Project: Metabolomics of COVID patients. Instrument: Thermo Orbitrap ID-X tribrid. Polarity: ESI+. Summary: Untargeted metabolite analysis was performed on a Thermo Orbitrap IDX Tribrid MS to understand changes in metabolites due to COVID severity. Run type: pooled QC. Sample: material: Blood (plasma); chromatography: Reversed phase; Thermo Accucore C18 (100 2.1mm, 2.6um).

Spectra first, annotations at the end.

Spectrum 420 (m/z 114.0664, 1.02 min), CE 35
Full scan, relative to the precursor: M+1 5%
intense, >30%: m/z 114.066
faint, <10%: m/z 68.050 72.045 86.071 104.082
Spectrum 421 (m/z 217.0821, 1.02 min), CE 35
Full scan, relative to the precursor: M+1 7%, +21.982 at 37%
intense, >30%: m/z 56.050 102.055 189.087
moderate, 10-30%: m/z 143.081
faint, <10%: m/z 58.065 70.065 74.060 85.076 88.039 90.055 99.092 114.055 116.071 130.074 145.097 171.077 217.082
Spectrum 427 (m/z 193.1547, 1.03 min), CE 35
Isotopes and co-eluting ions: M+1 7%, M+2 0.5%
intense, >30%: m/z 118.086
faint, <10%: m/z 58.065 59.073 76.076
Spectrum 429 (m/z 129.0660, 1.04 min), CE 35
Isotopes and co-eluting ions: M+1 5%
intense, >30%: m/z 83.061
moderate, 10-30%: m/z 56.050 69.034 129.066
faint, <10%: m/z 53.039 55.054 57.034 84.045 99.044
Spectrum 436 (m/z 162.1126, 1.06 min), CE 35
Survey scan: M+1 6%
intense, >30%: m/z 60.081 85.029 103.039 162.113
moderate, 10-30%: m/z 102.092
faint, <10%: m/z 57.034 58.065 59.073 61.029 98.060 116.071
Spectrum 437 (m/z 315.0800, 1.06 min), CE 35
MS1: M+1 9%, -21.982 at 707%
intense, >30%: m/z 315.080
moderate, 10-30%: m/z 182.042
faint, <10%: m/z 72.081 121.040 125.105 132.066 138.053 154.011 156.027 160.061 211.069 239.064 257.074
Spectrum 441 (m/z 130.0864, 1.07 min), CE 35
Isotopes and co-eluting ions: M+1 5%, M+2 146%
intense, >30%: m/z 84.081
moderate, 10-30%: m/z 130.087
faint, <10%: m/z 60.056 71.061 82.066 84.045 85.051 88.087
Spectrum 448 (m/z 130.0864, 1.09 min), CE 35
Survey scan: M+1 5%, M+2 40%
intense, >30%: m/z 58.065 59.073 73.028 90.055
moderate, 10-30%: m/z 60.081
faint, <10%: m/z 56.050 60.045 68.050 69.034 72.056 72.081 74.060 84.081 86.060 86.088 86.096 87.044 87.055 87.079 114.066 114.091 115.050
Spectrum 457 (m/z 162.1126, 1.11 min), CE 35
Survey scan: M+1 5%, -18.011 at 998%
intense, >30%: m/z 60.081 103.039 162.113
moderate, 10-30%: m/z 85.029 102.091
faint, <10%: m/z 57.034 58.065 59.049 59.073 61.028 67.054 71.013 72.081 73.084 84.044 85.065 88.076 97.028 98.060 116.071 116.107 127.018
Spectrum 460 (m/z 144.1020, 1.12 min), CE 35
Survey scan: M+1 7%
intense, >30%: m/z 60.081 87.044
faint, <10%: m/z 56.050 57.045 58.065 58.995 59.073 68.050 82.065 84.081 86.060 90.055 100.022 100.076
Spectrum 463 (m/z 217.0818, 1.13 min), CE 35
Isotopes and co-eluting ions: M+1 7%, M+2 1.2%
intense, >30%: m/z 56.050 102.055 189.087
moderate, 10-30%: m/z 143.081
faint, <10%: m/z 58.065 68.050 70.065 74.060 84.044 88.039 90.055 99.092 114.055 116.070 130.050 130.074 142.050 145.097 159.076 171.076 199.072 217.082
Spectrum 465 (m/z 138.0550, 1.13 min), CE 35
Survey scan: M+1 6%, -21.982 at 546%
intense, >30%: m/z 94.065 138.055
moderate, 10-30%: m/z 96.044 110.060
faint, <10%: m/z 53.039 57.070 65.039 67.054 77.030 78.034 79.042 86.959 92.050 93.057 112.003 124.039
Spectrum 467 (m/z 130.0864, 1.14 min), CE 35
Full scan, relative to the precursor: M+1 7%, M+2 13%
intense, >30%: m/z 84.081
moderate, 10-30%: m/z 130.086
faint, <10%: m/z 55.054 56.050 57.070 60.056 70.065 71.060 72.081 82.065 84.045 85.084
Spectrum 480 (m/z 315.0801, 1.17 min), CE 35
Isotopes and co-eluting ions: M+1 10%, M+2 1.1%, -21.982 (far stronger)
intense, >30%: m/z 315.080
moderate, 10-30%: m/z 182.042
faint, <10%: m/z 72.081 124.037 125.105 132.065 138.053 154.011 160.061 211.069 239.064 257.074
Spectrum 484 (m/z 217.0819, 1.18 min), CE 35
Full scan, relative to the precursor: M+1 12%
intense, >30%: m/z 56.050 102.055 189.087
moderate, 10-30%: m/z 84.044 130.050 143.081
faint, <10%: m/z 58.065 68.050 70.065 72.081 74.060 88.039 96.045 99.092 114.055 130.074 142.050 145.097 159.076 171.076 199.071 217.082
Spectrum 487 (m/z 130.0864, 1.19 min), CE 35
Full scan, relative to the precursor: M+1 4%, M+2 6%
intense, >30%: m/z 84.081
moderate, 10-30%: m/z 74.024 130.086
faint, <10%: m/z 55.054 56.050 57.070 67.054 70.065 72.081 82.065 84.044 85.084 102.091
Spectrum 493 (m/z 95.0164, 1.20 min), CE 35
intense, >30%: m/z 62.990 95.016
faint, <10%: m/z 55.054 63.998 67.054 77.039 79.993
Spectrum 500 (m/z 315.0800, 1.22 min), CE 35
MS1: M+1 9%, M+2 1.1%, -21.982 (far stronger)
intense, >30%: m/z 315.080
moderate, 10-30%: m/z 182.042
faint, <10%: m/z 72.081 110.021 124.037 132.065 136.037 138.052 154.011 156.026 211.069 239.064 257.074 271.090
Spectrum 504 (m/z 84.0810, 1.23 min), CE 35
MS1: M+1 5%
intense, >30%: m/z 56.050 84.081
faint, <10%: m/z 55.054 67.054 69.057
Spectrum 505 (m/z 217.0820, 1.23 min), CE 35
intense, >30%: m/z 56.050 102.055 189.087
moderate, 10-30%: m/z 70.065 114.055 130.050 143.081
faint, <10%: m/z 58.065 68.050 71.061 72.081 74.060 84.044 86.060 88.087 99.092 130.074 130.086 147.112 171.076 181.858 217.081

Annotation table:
420 (114.0664): The ion is C4H8N3O+. Confidence 1.00.
Peak formulas, by exact mass: 114.066 C4H8N3O+ precursor | 86.071 C3H8N3+ (loss of CO) | 72.045 C3H6NO+ (loss of CH2N2)
Candidates, with the chance of each: 14% Creatinine, Cn1cc(O)nc1N as [M+H]+ | 12% Creatine, CN(CC(=O)O)C(=N)N as [M+H-H2O]+ | 74% something else
421 (217.0821): C8H13N2O5+; most likely C8H12N2O5 as [M+H]+. No structure assigned. Likely class: Carboxylic acids and derivatives. Confidence 0.80.
Peak formulas, by exact mass: 217.082 C8H13N2O5+ precursor | 189.087 C7H13N2O4+ (loss of CO) | 171.077 C7H11N2O3+ (loss of CH2O2) | 143.081 C6H11N2O2+ (loss of C2H2O3) | 102.055 C4H8NO2+ (loss of C4H5NO3) | 70.065 C4H8N+ (loss of C4H5NO5) | 58.065 C3H8N+ (loss of C5H5NO5) | 56.050 C3H6N+ (loss of C5H7NO5)
Candidates, with the chance of each: 29% 2-[4-(carboxymethyl)-3-oxopiperazin-1-yl]acetic acid, O=C(O)CN1CCN(CC(=O)O)C(=O)C1 as [M+H]+ | 18% Ethylenediaminetriacetic acid, O=C(O)CNCCN(CC(=O)O)CC(=O)O as [M+H-H2O]+ | 53% something else
427 (193.1547): The ion is C8H21N2O3+. This ion alone may not settle the call. Confidence 0.94.
Peak formulas, by exact mass: 118.086 C5H12NO2+ (loss of C3H9NO) | 76.076 C3H10NO+ (loss of C5H11NO2) | 58.065 C3H8N+ (loss of C5H13NO3)
429 (129.0660): C5H9N2O2+; most likely C5H8N2O2 as [M+H]+. No structure assigned. Likely class: Carboxylic acids and derivatives. Confidence 0.87.
Peak formulas, by exact mass: 129.066 C5H9N2O2+ precursor | 83.061 C4H7N2+ (loss of CH2O2) | 69.034 C4H5O+ (loss of CH4N2O) | 57.034 C3H5O+ (loss of C2H4N2O) | 56.050 C3H6N+ (loss of C2H3NO2)
Candidates for C5H8N2O2 [M+H]+, with the chance of each: 9% 1,4,5,6-tetrahydropyridazine-6-carboxylic acid, O=C(O)C1CCC=NN1 | 8% 3-methyl-4,5-dihydro-1H-pyrazole-5-carboxylic acid, CC1=NNC(C(=O)O)C1 | 7% 1,2,5,6-tetrahydropyrimidine-6-carboxylic acid, O=C(O)C1CC=NCN1 | 6% 2-Amino-4-cyanobutanoic acid, N#CCCC(N)C(=O)O | 70% something else
436 (162.1126): The ion is C7H16NO3+. Confidence 1.00.
Peak formulas, by exact mass: 162.113 C7H16NO3+ precursor | 103.039 C4H7O3+ (loss of C3H9N) | 102.092 C5H12NO+ (loss of C2H4O2) | 85.029 C4H5O2+ (loss of C3H11NO) | 60.081 C3H10N+ (loss of C4H6O3) | 58.065 C3H8N+ (loss of C4H8O3) | 57.034 C3H5O+ (loss of C4H11NO2)
437 (315.0800): Level 2: EDTA | C10H16N2O8 | [M+Na]+ | O=C(O)CN(CCN(CC(=O)O)CC(=O)O)CC(=O)O. Belongs to Organic acids and derivatives > Carboxylic acids and derivatives.
Peak formulas, by exact mass: 315.080 C10H16N2NaO8+ precursor | 257.074 C8H14N2NaO6+ (loss of C2H2O2) | 239.064 C8H12N2NaO5+ (loss of C2H4O3) | 182.042 C6H9NNaO4+ (loss of C4H7NO4) | 156.027 C4H7NNaO4+ (loss of C6H9NO4) | 154.011 C4H5NNaO4+ (loss of C6H11NO4) | 138.053 C5H9NNaO2+ (loss of C5H7NO6) | 72.081 C4H10N+
441 (130.0864): C6H12NO2+; most likely C6H11NO2 as [M+H]+. No structure assigned. Likely class: Carboxylic acids and derivatives.
Peak formulas, by exact mass: 130.087 C6H12NO2+ precursor | 84.081 C5H10N+ (loss of CH2O2)
Candidates for C6H11NO2 [M+H]+, with the chance of each: 38% Pipecolic acid, O=C(O)C1CCCCN1 | 4% cycloleucine, NC1(C(=O)O)CCCC1 | 4% N-Methyl-L-proline, CN1CCCC1C(=O)O | 54% something else
448 (130.0864): The ion is C6H12NO2+. Confidence 0.95.
Peak formulas, by exact mass: 90.055 C3H8NO2+ (loss of C3H4) | 87.044 C4H7O2+ (loss of C2H5N) | 86.096 C5H12N+ (loss of CO2) | 86.060 C4H8NO+ (loss of C2H4O) | 84.081 C5H10N+ (loss of CH2O2) | 73.028 C3H5O2+ (loss of C3H7N) | 72.081 C4H10N+ (loss of C2H2O2) | 60.081 C3H10N+ (loss of C3H2O2) | 58.065 C3H8N+ (loss of C3H4O2)
Candidates for C6H12NO2 [M]+, with the chance of each: 7% C[N+](C)(C)CC(=O)C=O (in silico) | 4% CC(=O)C(=O)[N+](C)(C)C (in silico) | 89% something else
457 (162.1126): The ion is C7H16NO3+. Likely class: Organonitrogen compounds.
Peak formulas, by exact mass: 162.113 C7H16NO3+ precursor | 116.071 C5H10NO2+ (loss of C2H6O) | 103.039 C4H7O3+ (loss of C3H9N) | 102.091 C5H12NO+ (loss of C2H4O2) | 85.029 C4H5O2+ (loss of C3H11NO) | 61.028 C2H5O2+ (loss of C5H11NO) | 60.081 C3H10N+ (loss of C4H6O3) | 59.049 C3H7O+ (loss of C4H9NO2) | 58.065 C3H8N+ (loss of C4H8O3) | 57.034 C3H5O+ (loss of C4H11NO2)
460 (144.1020): The ion is C7H14NO2+.
Peak formulas, by exact mass: 100.076 C5H10NO+ (loss of C2H4O) | 87.044 C4H7O2+ (loss of C3H7N) | 86.060 C4H8NO+ (loss of C3H6O) | 60.081 C3H10N+ (loss of C4H4O2) | 58.065 C3H8N+ (loss of C4H6O2)
463 (217.0818): C8H13N2O5+; most likely C8H12N2O5 as [M+H]+. No structure assigned. Likely class: Carboxylic acids and derivatives. Confidence 0.80.
Peak formulas, by exact mass: 217.082 C8H13N2O5+ precursor | 189.087 C7H13N2O4+ (loss of CO) | 171.076 C7H11N2O3+ (loss of CH2O2) | 143.081 C6H11N2O2+ (loss of C2H2O3) | 114.055 C5H8NO2+ (loss of C3H5NO3) | 102.055 C4H8NO2+ (loss of C4H5NO3) | 70.065 C4H8N+ (loss of C4H5NO5) | 58.065 C3H8N+ (loss of C5H5NO5) | 56.050 C3H6N+ (loss of C5H7NO5)
Candidates, with the chance of each: 29% 2-[4-(carboxymethyl)-3-oxopiperazin-1-yl]acetic acid, O=C(O)CN1CCN(CC(=O)O)C(=O)C1 as [M+H]+ | 18% Ethylenediaminetriacetic acid, O=C(O)CNCCN(CC(=O)O)CC(=O)O as [M+H-H2O]+ | 53% something else
465 (138.0550): The ion is C7H8NO2+. Likely class: Pyridines and derivatives. Confidence 1.00.
Peak formulas, by exact mass: 138.055 C7H8NO2+ precursor | 124.039 C6H6NO2+ (loss of CH2) | 110.060 C6H8NO+ (loss of CO) | 96.044 C5H6NO+ (loss of C2H2O) | 94.065 C6H8N+ (loss of CO2) | 93.057 C6H7N+• | 92.050 C6H6N+ (loss of CH2O2) | 78.034 C5H4N+ (loss of C2H4O2) | 67.054 C5H7+ (loss of C2HNO2) | 65.039 C5H5+ (loss of C2H3NO2) | 53.039 C4H5+ (loss of C3H3NO2)
467 (130.0864): C6H12NO2+; most likely C6H11NO2 as [M+H]+. No structure assigned. Likely class: Carboxylic acids and derivatives.
Peak formulas, by exact mass: 130.086 C6H12NO2+ precursor | 84.081 C5H10N+ (loss of CH2O2) | 84.045 C4H6NO+ (loss of C2H6O)
Candidates for C6H11NO2 [M+H]+, with the chance of each: 38% Pipecolic acid, O=C(O)C1CCCCN1 | 4% cycloleucine, NC1(C(=O)O)CCCC1 | 4% N-Methyl-L-proline, CN1CCCC1C(=O)O | 54% something else
480 (315.0801): [M+Na]+ of EDTA (C10H16N2O8); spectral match. O=C(O)CN(CCN(CC(=O)O)CC(=O)O)CC(=O)O. Class: Organic acids and derivatives / Carboxylic acids and derivatives.
Peak formulas, by exact mass: 315.080 C10H16N2NaO8+ precursor | 257.074 C8H14N2NaO6+ (loss of C2H2O2) | 239.064 C8H12N2NaO5+ (loss of C2H4O3) | 182.042 C6H9NNaO4+ (loss of C4H7NO4) | 154.011 C4H5NNaO4+ (loss of C6H11NO4) | 138.053 C5H9NNaO2+ (loss of C5H7NO6) | 72.081 C4H10N+
484 (217.0819): C8H13N2O5+; most likely C8H12N2O5 as [M+H]+. No structure assigned. Likely class: Carboxylic acids and derivatives. Confidence 0.80.
Peak formulas, by exact mass: 217.082 C8H13N2O5+ precursor | 189.087 C7H13N2O4+ (loss of CO) | 143.081 C6H11N2O2+ (loss of C2H2O3) | 142.050 C6H8NO3+ (loss of C2H5NO2) | 130.050 C5H8NO3+ (loss of C3H5NO2) | 114.055 C5H8NO2+ (loss of C3H5NO3) | 102.055 C4H8NO2+ (loss of C4H5NO3) | 84.044 C4H6NO+ (loss of C4H7NO4) | 70.065 C4H8N+ (loss of C4H5NO5) | 68.050 C4H6N+ (loss of C4H7NO5) | 58.065 C3H8N+ (loss of C5H5NO5) | 56.050 C3H6N+ (loss of C5H7NO5)
Candidates, with the chance of each: 29% 2-[4-(carboxymethyl)-3-oxopiperazin-1-yl]acetic acid, O=C(O)CN1CCN(CC(=O)O)C(=O)C1 as [M+H]+ | 18% Ethylenediaminetriacetic acid, O=C(O)CNCCN(CC(=O)O)CC(=O)O as [M+H-H2O]+ | 53% something else
487 (130.0864): The ion is C6H12NO2+.
Peak formulas, by exact mass: 130.086 C6H12NO2+ precursor | 84.081 C5H10N+ (loss of CH2O2) | 84.044 C4H6NO+ (loss of C2H6O) | 74.024 C2H4NO2+ (loss of C4H8) | 56.050 C3H6N+ (loss of C3H6O2)
493 (95.0164): The ion is C2H7O2S+. Confidence 0.98.
Peak formulas, by exact mass: 95.016 C2H7O2S+ precursor | 62.990 CH3OS+ (loss of CH4O)
500 (315.0800): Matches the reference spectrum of EDTA. Formula C10H16N2O8, ion [M+Na]+, structure C(=O)(O)CN(CCN(CC(=O)O)CC(=O)O)CC(=O)O. Belongs to Organic acids and derivatives / Carboxylic acids and derivatives.
Peak formulas, by exact mass: 315.080 C10H16N2NaO8+ precursor | 257.074 C8H14N2NaO6+ (loss of C2H2O2) | 239.064 C8H12N2NaO5+ (loss of C2H4O3) | 182.042 C6H9NNaO4+ (loss of C4H7NO4) | 156.026 C4H7NNaO4+ (loss of C6H9NO4) | 154.011 C4H5NNaO4+ (loss of C6H11NO4) | 138.052 C5H9NNaO2+ (loss of C5H7NO6) | 72.081 C4H10N+
504 (84.0810): The ion is C5H10N+. Confidence 1.00.
Peak formulas, by exact mass: 84.081 C5H10N+ precursor | 67.054 C5H7+ (loss of NH3) | 56.050 C3H6N+ (loss of C2H4) | 55.054 C4H7+ (loss of CH3N)
Candidates, with the chance of each: 11% Prolinol, OCC1CCCN1 as [M+H-H2O]+ | 10% piperidin-3-ol, OC1CCCNC1 as [M+H-H2O]+ | 5% Tetrahydropyridine, C1=CNCCC1 as [M+H]+ | 74% something else
505 (217.0820): C8H13N2O5+; most likely C8H12N2O5 as [M+H]+. No structure assigned. Likely class: Carboxylic acids and derivatives. Confidence 0.79.
Peak formulas, by exact mass: 217.081 C8H13N2O5+ precursor | 189.087 C7H13N2O4+ (loss of CO) | 171.076 C7H11N2O3+ (loss of CH2O2) | 143.081 C6H11N2O2+ (loss of C2H2O3) | 130.086 C6H12NO2+ (loss of C2HNO3) | 130.050 C5H8NO3+ (loss of C3H5NO2) | 114.055 C5H8NO2+ (loss of C3H5NO3) | 102.055 C4H8NO2+ (loss of C4H5NO3) | 99.092 C5H11N2+ (loss of C3H2O5) | 84.044 C4H6NO+ (loss of C4H7NO4) | 74.060 C3H8NO+ (loss of C5H5NO4) | 70.065 C4H8N+ (loss of C4H5NO5) | 58.065 C3H8N+ (loss of C5H5NO5) | 56.050 C3H6N+ (loss of C5H7NO5)
Candidates, with the chance of each: 29% 2-[4-(carboxymethyl)-3-oxopiperazin-1-yl]acetic acid, O=C(O)CN1CCN(CC(=O)O)C(=O)C1 as [M+H]+ | 18% Ethylenediaminetriacetic acid, O=C(O)CNCCN(CC(=O)O)CC(=O)O as [M+H-H2O]+ | 53% something else
